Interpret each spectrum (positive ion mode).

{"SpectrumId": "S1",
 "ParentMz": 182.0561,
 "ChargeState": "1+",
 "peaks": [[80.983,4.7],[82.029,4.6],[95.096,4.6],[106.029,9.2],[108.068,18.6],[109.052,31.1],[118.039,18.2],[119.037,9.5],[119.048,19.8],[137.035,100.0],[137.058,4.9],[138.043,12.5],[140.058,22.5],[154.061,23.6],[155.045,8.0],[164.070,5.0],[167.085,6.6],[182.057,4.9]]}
Ion C7H8N3O3+, likely [M+H]+ of C7H7N3O3; structure open. Class: Benzene and substituted derivatives. RT = 13 s.
Annotated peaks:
- 82.029 C4H4NO+
- 106.029 C6H4NO+ loss of CH4N2O2
- 108.068 C6H8N2+•
- 109.052 C6H7NO+•
- 118.039 C6H4N3+ loss of CH2O2 + H2O
- 119.048 C6H5N3+•
- 137.035 C6H5N2O2+ loss of CH3NO
- 138.043 C6H6N2O2+•
- 140.058 C6H8N2O2+•
- 154.061 C6H8N3O2+ loss of CO
- 155.045 C6H7N2O3+ loss of HCN
- 182.057 C7H8N3O3+ (precursor)
Possible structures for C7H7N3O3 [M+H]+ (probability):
- N-(4-nitroanilino)formamide, O=CNNc1ccc([N+](=O)[O-])cc1, p=5%
- N-(2-nitroanilino)formamide, O=CNNc1ccccc1[N+](=O)[O-], p=5%
- not listed, p=90%

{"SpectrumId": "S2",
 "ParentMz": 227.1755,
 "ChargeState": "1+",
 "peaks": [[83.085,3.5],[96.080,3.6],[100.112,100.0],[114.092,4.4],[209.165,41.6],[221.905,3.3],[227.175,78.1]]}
Composition C12H23N2O2+; not identified further. RT = 37 s.
Annotated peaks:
- 100.112 C6H14N+
- 114.092 C6H12NO+
- 209.165 C12H21N2O+ loss of H2O
- 227.175 C12H23N2O2+ (precursor)

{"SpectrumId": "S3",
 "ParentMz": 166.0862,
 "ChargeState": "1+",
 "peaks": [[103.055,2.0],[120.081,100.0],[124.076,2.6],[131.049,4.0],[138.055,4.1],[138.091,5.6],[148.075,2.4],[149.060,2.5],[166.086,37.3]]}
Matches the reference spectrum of Phenylalanine. Formula C9H11NO2, ion [M+H]+, structure c1ccccc1CC(N)C(=O)O. Compound class: Organic acids and derivatives > Carboxylic acids and derivatives. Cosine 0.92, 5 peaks. RT = 80 s.
Annotated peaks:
- 103.055 C8H7+ loss of CH5NO2
- 120.081 C8H10N+ loss of CH2O2
- 131.049 C9H7O+ loss of H2O + NH3
- 149.060 C9H9O2+ loss of NH3
- 166.086 C9H12NO2+ (precursor)

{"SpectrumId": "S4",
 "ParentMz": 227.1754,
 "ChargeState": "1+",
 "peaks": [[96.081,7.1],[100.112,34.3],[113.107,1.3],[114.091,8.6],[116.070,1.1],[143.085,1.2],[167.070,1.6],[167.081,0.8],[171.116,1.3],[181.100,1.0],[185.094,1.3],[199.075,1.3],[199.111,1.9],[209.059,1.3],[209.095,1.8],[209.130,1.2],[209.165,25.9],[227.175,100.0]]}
Ion C12H23N2O2+, likely [M+H]+ of C12H22N2O2; structure open. RT = 85 s.
Annotated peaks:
- 96.081 C6H10N+
- 100.112 C6H14N+
- 114.091 C6H12NO+
- 209.165 C12H21N2O+ loss of H2O
- 227.175 C12H23N2O2+ (precursor)
Possible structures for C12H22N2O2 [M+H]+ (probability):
- 1,8-diazacyclotetradeca-7,14-diene-7,14-diol, OC1=NCCCCCC(O)=NCCCCC1, p=42%
- 1,8-diazacyclotetradecane-2,7-dione, O=C1CCCCC(=O)NCCCCCCN1, p=11%
- 6-(3,4,5,6-tetrahydro-2H-azepin-7-ylamino)hexanoic acid, O=C(O)CCCCCNC1=NCCCCC1, p=6%
- not listed, p=41%

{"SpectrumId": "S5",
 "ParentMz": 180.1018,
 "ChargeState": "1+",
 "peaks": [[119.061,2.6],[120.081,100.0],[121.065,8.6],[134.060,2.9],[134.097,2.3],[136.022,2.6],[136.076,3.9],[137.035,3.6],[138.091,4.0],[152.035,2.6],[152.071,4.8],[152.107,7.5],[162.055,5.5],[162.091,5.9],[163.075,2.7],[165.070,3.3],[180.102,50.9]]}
Ion C10H14NO2+, likely [M+H]+ of C10H13NO2; structure open. RT = 148 s.
Annotated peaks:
- 120.081 C8H10N+ loss of C2H4O2
- 121.065 C8H9O+ loss of C2H5NO
- 152.071 C8H10NO2+ loss of C2H4
- 152.107 C9H14NO+ loss of CO
- 162.091 C10H12NO+ loss of H2O
- 180.102 C10H14NO2+ (precursor)
Possible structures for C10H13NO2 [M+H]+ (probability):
- Methyl l-phenylalaninate, COC(=O)C(N)Cc1ccccc1, p=15%
- not listed, p=85%

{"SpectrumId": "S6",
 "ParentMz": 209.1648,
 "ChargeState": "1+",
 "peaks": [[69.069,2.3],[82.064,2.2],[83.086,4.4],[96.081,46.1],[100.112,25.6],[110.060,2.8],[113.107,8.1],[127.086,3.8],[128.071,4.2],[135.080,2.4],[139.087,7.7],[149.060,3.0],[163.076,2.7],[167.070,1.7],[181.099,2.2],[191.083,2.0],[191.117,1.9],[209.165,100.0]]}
Composition C12H21N2O+; not identified further. RT = 160 s.
Annotated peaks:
- 69.069 C5H9+
- 82.064 C5H8N+
- 83.086 C6H11+
- 96.081 C6H10N+
- 100.112 C6H14N+
- 110.060 C6H8NO+ loss of C6H13N
- 113.107 C6H13N2+ loss of C6H8O
- 127.086 C6H11N2O+ loss of C6H10
- 135.080 C9H11O+ loss of C3H10N2
- 139.087 C7H11N2O+ loss of C5H10
- 209.165 C12H21N2O+ (precursor)

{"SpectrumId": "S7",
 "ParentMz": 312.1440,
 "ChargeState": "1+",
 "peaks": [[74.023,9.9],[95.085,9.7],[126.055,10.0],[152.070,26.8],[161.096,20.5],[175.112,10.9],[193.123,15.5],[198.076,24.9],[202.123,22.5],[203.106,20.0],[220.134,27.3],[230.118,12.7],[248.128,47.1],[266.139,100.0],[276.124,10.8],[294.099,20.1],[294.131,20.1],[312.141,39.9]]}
Level 3: C15H21NO6 | [M+H]+ | 3-Pyrrolidineacetic acid, 2-carboxy-4-[(1Z,3E,5R)-5-carboxy-1-methyl-1,3-hexadien-1-yl]-, (2S,3S,4S)- or isomer | CC(=CC=CC(C)C(=O)O)C1CNC(C(=O)O)C1CC(=O)O. RT = 249 s.
Annotated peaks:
- 74.023 C2H4NO2+
- 95.085 C7H11+
- 126.055 C6H8NO2+
- 152.070 C8H10NO2+
- 161.096 C11H13O+
- 175.112 C12H15O+
- 193.123 C12H17O2+
- 198.076 C9H12NO4+
- 202.123 C13H16NO+
- 203.106 C13H15O2+
- 220.134 C13H18NO2+ loss of C2H4O4
- 230.118 C14H16NO2+ loss of CH6O4
- 248.128 C14H18NO3+ loss of CH2O2 + H2O
- 266.139 C14H20NO4+ loss of CH2O2
- 312.141 C15H22NO6+ (precursor)

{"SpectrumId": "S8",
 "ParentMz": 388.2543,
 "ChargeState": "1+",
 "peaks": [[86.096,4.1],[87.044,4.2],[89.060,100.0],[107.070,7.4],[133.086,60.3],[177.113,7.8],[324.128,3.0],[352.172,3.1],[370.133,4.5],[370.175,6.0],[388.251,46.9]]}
[M+NH4]+ of C16H34O9: Octaethylene glycol, OCCOCCOCCOCCOCCOCCOCCOCCO. Class: Organooxygen compounds. RT = 305 s.
Annotated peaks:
- 87.044 C4H7O2+
- 89.060 C4H9O2+
- 107.070 C4H11O3+
- 133.086 C6H13O3+
- 177.113 C8H17O4+
- 388.251 C16H38NO9+ (precursor)
Possible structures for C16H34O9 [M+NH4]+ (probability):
- Octaethylene glycol, OCCOCCOCCOCCOCCOCCOCCOCCO, p=91%
- not listed, p=9%

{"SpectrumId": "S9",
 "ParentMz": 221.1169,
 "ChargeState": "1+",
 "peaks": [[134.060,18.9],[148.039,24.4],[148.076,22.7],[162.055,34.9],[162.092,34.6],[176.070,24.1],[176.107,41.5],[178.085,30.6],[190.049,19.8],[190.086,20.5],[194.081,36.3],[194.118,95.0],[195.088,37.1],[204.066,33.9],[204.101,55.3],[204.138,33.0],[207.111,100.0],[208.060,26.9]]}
No confident match or formula. RT = 319 s

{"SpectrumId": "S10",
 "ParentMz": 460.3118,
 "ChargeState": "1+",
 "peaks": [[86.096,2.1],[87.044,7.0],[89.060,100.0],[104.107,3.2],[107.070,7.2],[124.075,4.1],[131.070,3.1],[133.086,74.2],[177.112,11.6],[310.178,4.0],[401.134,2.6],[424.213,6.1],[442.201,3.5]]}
Ion C20H46NO10+, likely [M+NH4]+ of C20H42O10; structure open. Class: Organooxygen compounds. RT = 337 s.
Annotated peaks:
- 87.044 C4H7O2+
- 89.060 C4H9O2+
- 107.070 C4H11O3+
- 133.086 C6H13O3+
- 177.112 C8H17O4+
Possible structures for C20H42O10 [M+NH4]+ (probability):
- OCCOCCOCCOCCOCCCCOCCOCCOCCOCCO, p=48%
- PEG-10EO, CCOCCOCCOCCOCCOCCOCCOCCOCCOCCO, p=8%
- not listed, p=44%

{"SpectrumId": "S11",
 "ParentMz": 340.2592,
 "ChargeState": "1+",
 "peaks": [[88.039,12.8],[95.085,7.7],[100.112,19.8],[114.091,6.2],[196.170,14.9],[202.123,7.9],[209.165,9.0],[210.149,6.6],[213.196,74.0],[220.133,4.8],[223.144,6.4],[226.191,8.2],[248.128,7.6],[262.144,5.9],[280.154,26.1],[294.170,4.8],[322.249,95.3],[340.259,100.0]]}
Ion C18H34N3O3+, likely [M+H]+ of C18H33N3O3; structure open. RT = 342 s.
Annotated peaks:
- 88.039 C3H6NO2+
- 95.085 C7H11+
- 100.112 C6H14N+
- 114.091 C6H12NO+
- 196.170 C12H22NO+
- 209.165 C12H21N2O+
- 210.149 C12H20NO2+
- 213.196 C12H25N2O+
- 223.144 C12H19N2O2+
- 226.191 C12H24N3O+
- 322.249 C18H32N3O2+ loss of H2O
- 340.259 C18H34N3O3+ (precursor)
Possible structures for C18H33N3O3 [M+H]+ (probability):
- O=C1CCCCCNC(=O)CCCCC(=O)NCCCCCCN1 (in silico), p=15%
- O=C1CCCCCNC(=O)CCCCCNC(=O)CCCCCN1, p=8%
- not listed, p=77%

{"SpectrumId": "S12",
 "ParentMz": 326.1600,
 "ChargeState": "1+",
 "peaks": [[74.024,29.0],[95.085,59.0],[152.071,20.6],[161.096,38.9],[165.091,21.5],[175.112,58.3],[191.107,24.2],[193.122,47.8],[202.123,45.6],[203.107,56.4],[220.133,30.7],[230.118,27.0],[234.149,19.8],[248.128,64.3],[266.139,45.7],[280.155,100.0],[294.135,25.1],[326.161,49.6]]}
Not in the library, but it fragments like 3-Pyrrolidineacetic acid, 2-carboxy-4-[(1Z,3E,5R)-5-carboxy-1-methyl-1,3-hexadien-1-yl]-, (2S,3S,4S)- (CC(=CC=CC(C)C(=O)O)C1CNC(C(=O)O)C1CC(=O)O) offset by +14.0157 = +CH2. So [M+H]+ of C16H23NO6. The link is tentative. RT = 369 s.
Annotated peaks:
- 95.085 C7H11+
- 152.071 C8H10NO2+
- 161.096 C11H13O+
- 165.091 C10H13O2+
- 175.112 C12H15O+
- 191.107 C12H15O2+
- 193.122 C12H17O2+
- 202.123 C13H16NO+
- 203.107 C13H15O2+
- 220.133 C13H18NO2+
- 230.118 C14H16NO2+ loss of C2H8O4
- 234.149 C14H20NO2+ loss of C2H4O4
- 248.128 C14H18NO3+ loss of C2H6O3
- 266.139 C14H20NO4+ loss of C2H4O2
- 280.155 C15H22NO4+ loss of CH2O2
- 326.161 C16H24NO6+ (precursor)

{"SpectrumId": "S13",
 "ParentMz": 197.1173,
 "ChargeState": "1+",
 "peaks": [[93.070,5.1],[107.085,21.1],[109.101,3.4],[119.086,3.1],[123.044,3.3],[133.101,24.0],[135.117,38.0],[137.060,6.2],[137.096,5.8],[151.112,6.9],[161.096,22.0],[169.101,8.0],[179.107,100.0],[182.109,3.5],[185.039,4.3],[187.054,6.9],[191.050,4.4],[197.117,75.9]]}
Putatively Loliolide (C11H16O3, [M+H]+): CC1(C)CC(O)CC2(C)OC(=O)C=C12 Isomers are not excluded. Belongs to Organoheterocyclic compounds > Benzofurans. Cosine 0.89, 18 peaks. RT = 370 s.
Annotated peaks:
- 93.070 C7H9+
- 107.085 C8H11+ loss of C3H6O3
- 109.101 C8H13+ loss of C3H4O3
- 119.086 C9H11+ loss of C2H6O3
- 123.044 C7H7O2+ loss of C4H10O
- 133.101 C10H13+ loss of CH2O2 + H2O
- 135.117 C10H15+ loss of CH2O3
- 137.060 C8H9O2+ loss of C3H8O
- 137.096 C9H13O+ loss of C2H4O2
- 151.112 C10H15O+ loss of CH2O2
- 161.096 C11H13O+ loss of 2 H2O
- 179.107 C11H15O2+ loss of H2O
- 197.117 C11H17O3+ (precursor)

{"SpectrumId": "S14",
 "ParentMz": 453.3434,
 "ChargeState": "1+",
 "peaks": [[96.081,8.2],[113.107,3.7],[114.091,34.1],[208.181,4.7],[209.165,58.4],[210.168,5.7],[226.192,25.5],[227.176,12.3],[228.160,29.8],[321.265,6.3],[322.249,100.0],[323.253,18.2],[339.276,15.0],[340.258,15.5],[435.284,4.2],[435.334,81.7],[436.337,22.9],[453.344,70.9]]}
Composition C24H45N4O4+; not identified further. RT = 374 s.
Annotated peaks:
- 96.081 C6H10N+
- 114.091 C6H12NO+
- 208.181 C12H22N3+
- 209.165 C12H21N2O+
- 226.192 C12H24N3O+
- 227.176 C12H23N2O2+
- 228.160 C12H22NO3+
- 321.265 C18H33N4O+
- 322.249 C18H32N3O2+
- 339.276 C18H35N4O2+
- 435.334 C24H43N4O3+ loss of H2O
- 453.344 C24H45N4O4+ (precursor)

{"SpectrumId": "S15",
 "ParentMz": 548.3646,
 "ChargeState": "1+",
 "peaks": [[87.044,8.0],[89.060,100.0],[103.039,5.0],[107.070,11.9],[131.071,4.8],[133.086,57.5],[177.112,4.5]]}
Ion C24H54NO12+, likely [M+NH4]+ of C24H50O12; structure open. RT = 388 s.
Annotated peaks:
- 87.044 C4H7O2+
- 89.060 C4H9O2+
- 103.039 C4H7O3+
- 107.070 C4H11O3+
- 131.071 C6H11O3+
- 133.086 C6H13O3+
- 177.112 C8H17O4+
Possible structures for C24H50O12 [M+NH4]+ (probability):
- CCOCCOCCOCCOCCOCCOCCOCCOCCOCCOCCOCCO (in silico), p=13%
- not listed, p=87%

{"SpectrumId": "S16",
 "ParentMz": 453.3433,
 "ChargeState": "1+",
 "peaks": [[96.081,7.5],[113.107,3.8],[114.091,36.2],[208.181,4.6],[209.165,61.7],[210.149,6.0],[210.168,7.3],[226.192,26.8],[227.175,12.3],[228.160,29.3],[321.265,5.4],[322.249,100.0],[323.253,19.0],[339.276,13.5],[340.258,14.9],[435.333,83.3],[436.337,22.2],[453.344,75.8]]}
Composition C24H45N4O4+; not identified further. RT = 401 s.
Annotated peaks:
- 96.081 C6H10N+
- 114.091 C6H12NO+
- 208.181 C12H22N3+
- 209.165 C12H21N2O+
- 210.149 C12H20NO2+
- 226.192 C12H24N3O+
- 227.175 C12H23N2O2+
- 228.160 C12H22NO3+
- 321.265 C18H33N4O+
- 322.249 C18H32N3O2+
- 339.276 C18H35N4O2+
- 435.333 C24H43N4O3+ loss of H2O
- 453.344 C24H45N4O4+ (precursor)

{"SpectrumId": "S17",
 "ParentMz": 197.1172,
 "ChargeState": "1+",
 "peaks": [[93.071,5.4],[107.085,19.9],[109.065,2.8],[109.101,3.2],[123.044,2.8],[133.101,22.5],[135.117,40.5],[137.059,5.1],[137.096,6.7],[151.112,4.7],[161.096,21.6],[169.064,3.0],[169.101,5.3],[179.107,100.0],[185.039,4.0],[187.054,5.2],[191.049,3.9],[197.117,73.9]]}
[M+H]+, C11H16O3, CC1(C)CC(O)CC2(C)OC(=O)C=C12, Loliolide [level 2]. RT = 403 s.
Annotated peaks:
- 93.071 C7H9+
- 107.085 C8H11+ loss of C3H6O3
- 109.065 C7H9O+ loss of C4H8O2
- 109.101 C8H13+ loss of C3H4O3
- 123.044 C7H7O2+ loss of C4H10O
- 133.101 C10H13+ loss of CH2O2 + H2O
- 135.117 C10H15+ loss of CH2O3
- 137.059 C8H9O2+ loss of C3H8O
- 137.096 C9H13O+ loss of C2H4O2
- 151.112 C10H15O+ loss of CH2O2
- 161.096 C11H13O+ loss of 2 H2O
- 179.107 C11H15O2+ loss of H2O
- 197.117 C11H17O3+ (precursor)

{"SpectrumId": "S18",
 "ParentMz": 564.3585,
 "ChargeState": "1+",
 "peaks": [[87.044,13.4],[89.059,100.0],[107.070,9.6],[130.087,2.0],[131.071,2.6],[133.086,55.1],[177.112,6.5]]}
Level 3: C24H50O13 | [M+NH4]+ | dodecaethylene glycol or isomer | OCCOCCOCCOCCOCCOCCOCCOCCOCCOCCOCCOCCO. Class: Organic oxygen compounds / Organooxygen compounds. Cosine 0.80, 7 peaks. RT = 411 s.
Annotated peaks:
- 87.044 C4H7O2+
- 89.059 C4H9O2+
- 131.071 C6H11O3+
- 133.086 C6H13O3+
- 177.112 C8H17O4+

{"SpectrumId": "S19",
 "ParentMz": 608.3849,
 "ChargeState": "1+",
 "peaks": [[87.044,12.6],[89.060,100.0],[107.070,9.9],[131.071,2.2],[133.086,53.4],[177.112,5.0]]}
Tentative: HO-PEG13-OH (C26H54O14, [M+NH4]+), OCCOCCOCCOCCOCCOCCOCCOCCOCCOCCOCCOCCOCCO, or a close isomer. RT = 431 s.
Annotated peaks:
- 87.044 C4H7O2+
- 89.060 C4H9O2+
- 133.086 C6H13O3+
- 177.112 C8H17O4+

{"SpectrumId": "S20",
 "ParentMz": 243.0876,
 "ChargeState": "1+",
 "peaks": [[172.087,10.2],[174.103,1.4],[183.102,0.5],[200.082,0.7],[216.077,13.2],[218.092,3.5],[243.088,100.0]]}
Putatively lumichrome (C12H10N4O2, [M+H]+): Cc1cc2nc3[nH]c(=O)[nH]c(=O)c3nc2cc1C Isomers are not excluded. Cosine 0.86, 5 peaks. RT = 462 s.
Annotated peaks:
- 172.087 C10H10N3+ loss of C2HNO2
- 200.082 C11H10N3O+ loss of HNCO
- 216.077 C11H10N3O2+ loss of HCN
- 243.088 C12H11N4O2+ (precursor)

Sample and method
Source given for the study: environmental samples
Mass spectrometer: Q Exactive
Preparation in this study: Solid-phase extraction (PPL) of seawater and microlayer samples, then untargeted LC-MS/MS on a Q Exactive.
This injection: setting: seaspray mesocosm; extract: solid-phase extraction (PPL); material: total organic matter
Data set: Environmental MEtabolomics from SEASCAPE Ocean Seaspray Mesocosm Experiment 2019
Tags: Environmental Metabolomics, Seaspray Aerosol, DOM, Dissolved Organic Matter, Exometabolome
